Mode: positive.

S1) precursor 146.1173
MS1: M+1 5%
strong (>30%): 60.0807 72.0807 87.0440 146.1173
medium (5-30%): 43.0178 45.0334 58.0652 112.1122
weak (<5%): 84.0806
Composition C7H16NO2+; not identified further. Retention 6.8 min. CE 50.
Fragment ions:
  146.1173 C7H16NO2+ precursor
  87.0440 C4H7O2+ (loss of C3H9N)
  84.0806 C5H10N+ (loss of C2H6O2)
  72.0807 C4H10N+ (loss of C3H6O2)
  60.0807 C3H10N+ (loss of C4H6O2)
  58.0652 C3H8N+ (loss of C4H8O2)
  45.0334 C2H5O+
  43.0178 C2H3O+

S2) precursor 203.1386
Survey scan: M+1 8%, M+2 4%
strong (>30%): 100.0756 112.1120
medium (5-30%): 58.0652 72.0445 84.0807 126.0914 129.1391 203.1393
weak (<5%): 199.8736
Composition C9H19N2O3+; not identified further. Class: Carboxylic acids and derivatives. Retention 6.8 min. CE 50.
Fragment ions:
  203.1393 C9H19N2O3+ precursor
  129.1391 C7H17N2+ (loss of C2H2O3)
  126.0914 C7H12NO+ (loss of C2H7NO2)
  112.1120 C7H14N+ (loss of C2H5NO3)
  100.0756 C5H10NO+
  84.0807 C5H10N+
  72.0445 C3H6NO+
  58.0652 C3H8N+

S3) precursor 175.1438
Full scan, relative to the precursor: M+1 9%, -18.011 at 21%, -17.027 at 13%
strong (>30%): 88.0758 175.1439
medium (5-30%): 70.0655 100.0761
Composition C8H19N2O2+; not identified further. Retention 6.8 min. CE 50.
Fragment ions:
  175.1439 C8H19N2O2+ precursor
  100.0761 C5H10NO+ (loss of C3H9NO)
  88.0758 C4H10NO+ (loss of C4H9NO)
  70.0655 C4H8N+

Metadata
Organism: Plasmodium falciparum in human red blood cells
Acquired on: Thermo Orbitrap Exploris 240
Material: red blood cells
Strain: PfD7-GFP
Health: infected
Time: 8 h
Dose: 41 µM
Run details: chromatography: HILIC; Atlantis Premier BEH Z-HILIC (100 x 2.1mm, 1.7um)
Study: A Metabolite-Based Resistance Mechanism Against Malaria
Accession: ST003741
